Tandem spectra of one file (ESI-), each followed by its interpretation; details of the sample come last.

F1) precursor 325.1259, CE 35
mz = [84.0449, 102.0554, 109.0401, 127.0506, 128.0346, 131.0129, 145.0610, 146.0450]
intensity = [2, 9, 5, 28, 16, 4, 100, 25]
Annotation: Formula only (level 4): ion C11H21N2O9-; adduct uncertain. RT = 0.7 min.
Annotated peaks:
  146.0450 C5H8NO4-
  145.0610 C5H9N2O3-
  128.0346 C5H6NO3-
  127.0506 C5H7N2O2-
  109.0401 C5H5N2O-
  102.0554 C4H8NO2-

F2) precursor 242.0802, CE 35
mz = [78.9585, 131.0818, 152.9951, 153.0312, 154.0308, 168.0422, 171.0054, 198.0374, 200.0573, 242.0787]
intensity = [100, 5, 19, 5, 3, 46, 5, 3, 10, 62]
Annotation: Ion formula C7H17NO6P-; adduct and structure open. (p = 1.00). RT = 0.7 min.
Annotated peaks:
  242.0787 precursor
  171.0054 C3H8O6P- (C4H9N lost)
  168.0422 C4H11NO4P- (C3H6O2 lost)
  153.0312 C4H10O4P- (C3H7NO2 lost)
  152.9951 C3H6O5P- (C4H11NO lost)
  78.9585 O3P-

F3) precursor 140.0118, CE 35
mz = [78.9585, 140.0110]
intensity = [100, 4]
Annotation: Ion formula C2H7NO4P-; adduct and structure open. Class: Organic phosphoric acids and derivatives. Possibly formed in the source. (p = 0.99). RT = 0.8 min.
Annotated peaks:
  140.0110 precursor
  78.9585 O3P- (C2H7NO lost)

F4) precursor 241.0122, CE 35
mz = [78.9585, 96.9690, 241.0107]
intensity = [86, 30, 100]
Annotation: Ion C6H10O8P-, likely [M-H]- of C6H11O8P; structure open. (p = 0.99). RT = 1.0 min.
Annotated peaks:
  241.0107 precursor
  96.9690 H2O4P-
  78.9585 O3P-
Candidates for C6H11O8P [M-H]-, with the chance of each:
  16% O=P1(O)OC2OC(C(O)CO)C(O)C2O1
  10% Inositol cyclic phosphate, O=P1(O)OC2C(O)C(O)C(O)C(O)C2O1
  6% O=P1(O)OC2OC(CO)C(O)C(O)C2O1
  68% not listed

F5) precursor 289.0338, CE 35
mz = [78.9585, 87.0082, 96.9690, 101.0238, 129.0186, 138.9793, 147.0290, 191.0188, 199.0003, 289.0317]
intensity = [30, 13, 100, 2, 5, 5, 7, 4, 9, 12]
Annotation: Ion formula C7H14O10P-; adduct and structure open. (p = 1.00). RT = 1.0 min.
Annotated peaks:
  289.0317 precursor
  199.0003 C4H8O7P- (C3H6O3 lost)
  147.0290 C5H7O5-
  138.9793 C2H4O5P-
  129.0186 C5H5O4-
  96.9690 H2O4P-
  87.0082 C3H3O3-
  78.9585 O3P-

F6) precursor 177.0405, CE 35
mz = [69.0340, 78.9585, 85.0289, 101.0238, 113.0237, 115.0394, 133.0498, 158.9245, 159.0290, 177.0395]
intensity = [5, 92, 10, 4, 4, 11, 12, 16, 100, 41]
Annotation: Ion C6H9O6-, likely [M-H]- of C6H10O6; structure open. (p = 0.92). RT = 1.1 min.
Annotated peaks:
  177.0395 precursor
  159.0290 C6H7O5- (H2O lost)
  133.0498 C5H9O4- (CO2 lost)
  115.0394 C5H7O3- (CH2O3 lost)
  113.0237 C5H5O3- (CH2O2 + H2O lost)
  85.0289 C4H5O2- (C2H4O4 lost)
  69.0340 C4H5O-
Candidates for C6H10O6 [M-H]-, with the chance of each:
  9% 2-hydroxy-3-(2-hydroxyethyl)butanedioic acid, O=C(O)C(O)C(CCO)C(=O)O
  6% O=C(O)CC(CO)C(O)C(=O)O (in silico)
  85% not listed

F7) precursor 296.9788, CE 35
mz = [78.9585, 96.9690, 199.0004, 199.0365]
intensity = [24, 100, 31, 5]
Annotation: Ion formula C4H11O11P2-; adduct and structure open. (p = 0.98). RT = 1.2 min.
Annotated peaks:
  199.0004 C4H8O7P- (H3PO4 lost)
  96.9690 H2O4P-
  78.9585 O3P-

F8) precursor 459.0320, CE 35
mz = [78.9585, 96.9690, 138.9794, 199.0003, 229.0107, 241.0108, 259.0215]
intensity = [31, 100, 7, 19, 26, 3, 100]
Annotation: Ion formula C10H21O16P2-; adduct and structure open. (p = 0.94). RT = 1.2 min.
Annotated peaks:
  259.0215 C6H12O9P-
  229.0107 C5H10O8P-
  199.0003 C4H8O7P-
  138.9794 C2H4O5P-
  96.9690 H2O4P-
  78.9585 O3P-

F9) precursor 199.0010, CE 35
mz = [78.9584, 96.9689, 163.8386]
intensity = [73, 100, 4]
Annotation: Ion C4H8O7P-, likely [M-H]- of C4H9O7P; structure open. (p = 0.99). RT = 1.5 min.
Annotated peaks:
  96.9689 H2O4P-
  78.9584 O3P-
Candidates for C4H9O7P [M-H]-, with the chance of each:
  41% Erythrose 4-phosphate, O=CC(O)C(O)COP(=O)(O)O
  59% not listed

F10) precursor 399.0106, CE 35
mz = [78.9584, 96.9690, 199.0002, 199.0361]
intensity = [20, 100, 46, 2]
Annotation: Ion formula C8H17O14P2-; adduct and structure open. (p = 0.98). RT = 1.5 min.
Annotated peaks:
  199.0002 C4H8O7P-
  96.9690 H2O4P-
  78.9584 O3P-

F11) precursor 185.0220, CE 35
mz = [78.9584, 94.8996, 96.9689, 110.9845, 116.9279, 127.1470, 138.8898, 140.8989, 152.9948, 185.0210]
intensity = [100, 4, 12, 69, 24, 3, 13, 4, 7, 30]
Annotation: Ion formula C4H10O6P-; adduct and structure open. Class: Organic phosphoric acids and derivatives. (p = 1.00). RT = 1.8 min.
Annotated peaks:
  185.0210 precursor
  152.9948 C3H6O5P- (CH4O lost)
  110.9845 CH4O4P- (C3H6O2 lost)
  96.9689 H2O4P- (C4H8O2 lost)
  78.9584 O3P-

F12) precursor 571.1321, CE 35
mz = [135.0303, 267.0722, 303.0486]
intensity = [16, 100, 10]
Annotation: Ion formula C20H24ClN8O10-; adduct and structure open. This ion alone may not settle the call. (p = 0.97). RT = 4.0 min.
Annotated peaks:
  135.0303 C5H3N4O-

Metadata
Organism: Homo sapiens
Instrument: Thermo Fusion Tribrid Orbitrap
Study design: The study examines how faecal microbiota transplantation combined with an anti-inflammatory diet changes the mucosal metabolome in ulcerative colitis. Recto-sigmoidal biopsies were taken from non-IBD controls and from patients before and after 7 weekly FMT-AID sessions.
Run details: material: colon biopsy; treatment: none (non-IBD control); clinical group: non-IBD control; factor: Control; chromatography: Reversed phase; ACQUITY UPLC CSH C18 (100 x 1 mm, 1.7 um)
Study: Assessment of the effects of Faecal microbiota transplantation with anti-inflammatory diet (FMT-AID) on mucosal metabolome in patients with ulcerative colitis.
